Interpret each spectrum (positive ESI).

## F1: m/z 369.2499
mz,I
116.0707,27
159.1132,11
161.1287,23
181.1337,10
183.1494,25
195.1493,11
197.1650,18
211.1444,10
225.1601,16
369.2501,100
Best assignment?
Likely formula C18H32N4O4 ([M+H]+, ion C18H33N4O4+). Observed at 0.6 min.
Assigned peaks: 116.0707 C5H10NO2+ | 159.1132 C7H15N2O2+ | 161.1287 C7H17N2O2+ | 181.1337 C10H17N2O+ | 183.1494 C10H19N2O+ | 195.1493 C11H19N2O+ | 197.1650 C11H21N2O+ | 211.1444 C11H19N2O2+ | 225.1601 C12H21N2O2+ | 369.2501 C18H33N4O4+ (precursor)

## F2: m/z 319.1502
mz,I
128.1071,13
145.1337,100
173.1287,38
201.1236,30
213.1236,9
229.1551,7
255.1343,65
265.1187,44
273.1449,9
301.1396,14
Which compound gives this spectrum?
Likely formula C13H22N2O7 ([M+H]+, ion C13H23N2O7+). Observed at 0.6 min.
Assigned peaks: 128.1071 C7H14NO+ | 145.1337 C7H17N2O+ | 173.1287 C8H17N2O2+ | 201.1236 C9H17N2O3+ | 213.1236 C10H17N2O3+ | 229.1551 C11H21N2O3+ | 255.1343 C12H19N2O4+ | 265.1187 C13H17N2O4+ | 273.1449 C12H21N2O5+ | 301.1396 C13H21N2O6+

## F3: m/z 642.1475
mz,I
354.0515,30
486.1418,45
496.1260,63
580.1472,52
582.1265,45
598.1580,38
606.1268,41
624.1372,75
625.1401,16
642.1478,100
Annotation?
Level 4: C24H30F2NO17+. Observed at 1.6 min.
Assigned peaks: 354.0515 C7H16NO15+ | 580.1472 C23H28F2NO14+ | 582.1265 C22H26F2NO15+ | 598.1580 C23H30F2NO15+ | 606.1268 C24H26F2NO15+ | 624.1372 C24H28F2NO16+ | 642.1478 C24H30F2NO17+ (precursor)

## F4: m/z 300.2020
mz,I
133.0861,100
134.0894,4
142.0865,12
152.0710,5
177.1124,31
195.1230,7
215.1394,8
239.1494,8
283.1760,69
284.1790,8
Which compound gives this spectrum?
C12H26O7, seen as [M+NH4]+; assigned to Hexaethylene glycol, OCCOCCOCCOCCOCCOCCO. Observed at 1.6 min.
Possible structures for C12H26O7 [M+NH4]+ (probability): Hexaethylene glycol, OCCOCCOCCOCCOCCOCCO, p=0.95 | not listed, p=0.05
Assigned peaks: 133.0861 C6H13O3+ (piece *CCOCCOCCO) | 152.0710 C8H10NO2+ | 195.1230 C8H19O5+ (piece *OCCOCCOCCOCCO) | 239.1494 C10H23O6+ (piece *OCCOCCOCCOCCOCCO) | 283.1760 C12H27O7+

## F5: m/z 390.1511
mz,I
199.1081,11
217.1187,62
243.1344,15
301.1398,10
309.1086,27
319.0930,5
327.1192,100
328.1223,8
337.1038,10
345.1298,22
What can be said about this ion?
Likely formula C15H23N3O9 ([M+H]+, ion C15H24N3O9+). Observed at 1.7 min.
Assigned peaks: 199.1081 C9H15N2O3+ | 217.1187 C9H17N2O4+ | 243.1344 C11H19N2O4+ | 301.1398 C13H21N2O6+ | 309.1086 C14H17N2O6+ | 319.0930 C15H15N2O6+ | 327.1192 C14H19N2O7+ | 337.1038 C15H17N2O7+ | 345.1298 C14H21N2O8+

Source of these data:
Source: Flavobacterium sp. GV069
Mass spectrometer: Q Exactive
Preparation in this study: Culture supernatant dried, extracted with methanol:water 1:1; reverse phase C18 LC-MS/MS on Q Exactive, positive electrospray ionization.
Material: culture supernatant
Extract: methanol-water (1:1)
Medium: R2A
Strain: Flavobacterium sp. GV069
Method: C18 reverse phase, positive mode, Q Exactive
Data set: Populus trees 153 microbial isolates
